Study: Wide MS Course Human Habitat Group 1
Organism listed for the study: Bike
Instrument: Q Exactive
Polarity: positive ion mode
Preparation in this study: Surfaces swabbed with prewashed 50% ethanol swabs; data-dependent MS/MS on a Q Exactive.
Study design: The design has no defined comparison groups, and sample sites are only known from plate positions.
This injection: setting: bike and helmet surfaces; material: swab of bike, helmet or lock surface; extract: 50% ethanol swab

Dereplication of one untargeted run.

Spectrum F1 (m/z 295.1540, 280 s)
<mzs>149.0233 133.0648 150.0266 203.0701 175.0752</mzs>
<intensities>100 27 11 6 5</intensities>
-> Ion C16H23O5+, likely [M+H]+ of C16H22O5; structure open.
Annotated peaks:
  133.0648: C9H9O+ (loss of C7H14O4)
  149.0233: C8H5O3+ (loss of C8H18O2)
  175.0752: C11H11O2+ (loss of C5H12O3)

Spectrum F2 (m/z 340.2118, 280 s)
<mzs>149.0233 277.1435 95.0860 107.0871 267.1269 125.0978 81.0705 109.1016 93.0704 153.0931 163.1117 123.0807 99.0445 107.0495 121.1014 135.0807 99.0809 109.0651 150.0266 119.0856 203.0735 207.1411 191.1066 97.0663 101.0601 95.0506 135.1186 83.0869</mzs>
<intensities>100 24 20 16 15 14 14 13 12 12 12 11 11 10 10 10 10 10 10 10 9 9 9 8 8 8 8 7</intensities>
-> Ion C18H30NO5+, likely [M+NH4]+ of C18H26O5; structure open.
Annotated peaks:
  81.0705: C6H9+
  93.0704: C7H9+
  95.0860: C7H11+
  99.0445: C5H7O2+
  99.0809: C6H11O+
  101.0601: C5H9O2+
  107.0495: C7H7O+
  109.0651: C7H9O+
  109.1016: C8H13+
  119.0856: C9H11+
  149.0233: C8H5O3+ (loss of C10H25NO2)
  163.1117: C11H15O+ (loss of C7H15NO4)
  191.1066: C12H15O2+ (loss of C6H15NO3)
  277.1435: C16H21O4+ (loss of C2H9NO)

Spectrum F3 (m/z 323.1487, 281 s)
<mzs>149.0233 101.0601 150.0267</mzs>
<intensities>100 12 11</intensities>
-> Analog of Dibutyl phthalate (CCCCOC(=O)c1ccccc1C(=O)OCCCC); mass difference +43.9898, +CO2. That gives C17H22O6 ([M+H]+). The scaffold is a hypothesis.
Annotated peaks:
  149.0233: C8H5O3+ (loss of C9H18O3)

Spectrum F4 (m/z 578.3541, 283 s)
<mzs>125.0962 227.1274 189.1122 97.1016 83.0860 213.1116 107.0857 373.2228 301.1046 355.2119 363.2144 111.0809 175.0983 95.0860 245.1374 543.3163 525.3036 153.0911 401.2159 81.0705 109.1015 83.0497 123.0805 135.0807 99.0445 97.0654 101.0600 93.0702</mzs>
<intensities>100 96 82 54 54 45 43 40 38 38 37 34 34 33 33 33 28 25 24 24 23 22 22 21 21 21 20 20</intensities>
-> The ion is C28H52NO11+. Class: Glycerolipids.
Annotated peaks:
  81.0705: C6H9+
  83.0497: C5H7O+
  83.0860: C6H11+
  93.0702: C7H9+
  95.0860: C7H11+
  97.0654: C6H9O+
  97.1016: C7H13+
  99.0445: C5H7O2+
  101.0600: C5H9O2+
  107.0857: C8H11+
  109.1015: C8H13+
  111.0809: C7H11O+
  153.0911: C9H13O2+
  175.0983: C11H13NO+•
  189.1122: C9H17O4+
  213.1116: C11H17O4+
  227.1274: C12H19O4+
  245.1374: C12H21O5+
  355.2119: C19H31O6+
  373.2228: C19H33O7+
  401.2159: C20H33O8+ (loss of C8H19NO3)
  525.3036: C28H45O9+ (loss of 2 H2O + NH3)
  543.3163: C28H47O10+ (loss of H2O + NH3)

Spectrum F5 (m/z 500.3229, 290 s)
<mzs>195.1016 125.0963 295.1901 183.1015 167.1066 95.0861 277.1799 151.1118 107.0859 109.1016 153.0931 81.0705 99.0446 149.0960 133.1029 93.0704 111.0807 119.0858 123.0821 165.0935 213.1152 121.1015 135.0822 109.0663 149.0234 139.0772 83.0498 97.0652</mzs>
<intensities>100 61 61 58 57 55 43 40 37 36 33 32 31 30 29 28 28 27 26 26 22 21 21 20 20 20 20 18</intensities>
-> The ion is C26H46NO8+.
Annotated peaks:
  81.0705: C6H9+
  83.0498: C5H7O+
  93.0704: C7H9+
  95.0861: C7H11+
  97.0652: C6H9O+
  99.0446: C5H7O2+
  107.0859: C8H11+
  109.1016: C8H13+
  111.0807: C7H11O+
  119.0858: C9H11+
  149.0234: C8H5O3+
  149.0960: C10H13O+
  151.1118: C10H15O+
  167.1066: C10H15O2+
  183.1015: C10H15O3+
  195.1016: C11H15O3+
  213.1152: C14H15NO+•
  277.1799: C17H25O3+
  295.1901: C17H27O4+

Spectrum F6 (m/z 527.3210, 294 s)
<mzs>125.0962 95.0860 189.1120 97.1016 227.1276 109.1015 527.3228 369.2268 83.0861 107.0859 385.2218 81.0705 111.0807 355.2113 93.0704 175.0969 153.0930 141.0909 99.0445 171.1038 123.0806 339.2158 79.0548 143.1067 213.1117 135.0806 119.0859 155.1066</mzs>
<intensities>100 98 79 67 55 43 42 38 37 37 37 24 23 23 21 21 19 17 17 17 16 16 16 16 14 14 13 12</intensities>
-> Formula only (level 4): ion C28H47O9+; adduct uncertain.
Annotated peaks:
  79.0548: C6H7+
  81.0705: C6H9+
  83.0861: C6H11+
  93.0704: C7H9+
  95.0860: C7H11+
  97.1016: C7H13+
  99.0445: C5H7O2+
  107.0859: C8H11+
  109.1015: C8H13+
  111.0807: C7H11O+
  119.0859: C9H11+
  141.0909: C8H13O2+
  143.1067: C8H15O2+
  155.1066: C9H15O2+
  175.0969: C8H15O4+
  189.1120: C9H17O4+
  213.1117: C11H17O4+
  227.1276: C12H19O4+
  339.2158: C19H31O5+ (loss of C9H16O4)
  355.2113: C19H31O6+ (loss of C9H16O3)
  369.2268: C20H33O6+ (loss of C8H14O3)
  385.2218: C20H33O7+ (loss of C8H14O2)
  527.3228: C28H47O9+ precursor

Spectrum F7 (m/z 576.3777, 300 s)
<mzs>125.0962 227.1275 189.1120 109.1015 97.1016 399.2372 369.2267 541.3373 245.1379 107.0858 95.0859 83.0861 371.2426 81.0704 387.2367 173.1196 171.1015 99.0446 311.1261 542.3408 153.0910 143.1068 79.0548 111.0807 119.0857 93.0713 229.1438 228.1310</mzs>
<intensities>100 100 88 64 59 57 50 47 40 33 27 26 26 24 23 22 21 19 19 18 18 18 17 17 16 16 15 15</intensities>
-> The ion is C29H54NO10+.
Annotated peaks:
  79.0548: C6H7+
  81.0704: C6H9+
  83.0861: C6H11+
  95.0859: C7H11+
  97.1016: C7H13+
  99.0446: C5H7O2+
  107.0858: C8H11+
  109.1015: C8H13+
  111.0807: C7H11O+
  119.0857: C9H11+
  143.1068: C8H15O2+
  153.0910: C9H13O2+
  171.1015: C9H15O3+
  173.1196: C12H15N+•
  189.1120: C9H17O4+
  227.1275: C12H19O4+
  229.1438: C12H21O4+
  245.1379: C12H21O5+
  369.2267: C20H33O6+
  371.2426: C20H35O6+
  387.2367: C20H35O7+ (loss of C9H19NO3)
  399.2372: C21H35O7+ (loss of C8H19NO3)
  541.3373: C29H49O9+ (loss of H2O + NH3)

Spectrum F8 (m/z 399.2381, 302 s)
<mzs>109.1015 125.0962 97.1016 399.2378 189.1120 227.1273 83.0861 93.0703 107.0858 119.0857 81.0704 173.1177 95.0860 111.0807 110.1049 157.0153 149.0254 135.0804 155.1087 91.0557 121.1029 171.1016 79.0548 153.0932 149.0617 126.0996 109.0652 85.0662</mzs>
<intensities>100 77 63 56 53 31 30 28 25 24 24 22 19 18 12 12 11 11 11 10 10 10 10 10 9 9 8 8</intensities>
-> The ion is C21H35O7+. May be an in-source fragment.
Annotated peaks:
  79.0548: C6H7+
  81.0704: C6H9+
  83.0861: C6H11+
  93.0703: C7H9+
  95.0860: C7H11+
  97.1016: C7H13+
  107.0858: C8H11+
  109.0652: C7H9O+
  109.1015: C8H13+
  111.0807: C7H11O+
  119.0857: C9H11+
  171.1016: C9H15O3+
  173.1177: C9H17O3+
  189.1120: C9H17O4+
  227.1273: C12H19O4+ (loss of C9H16O3)
  399.2378: C21H35O7+ precursor
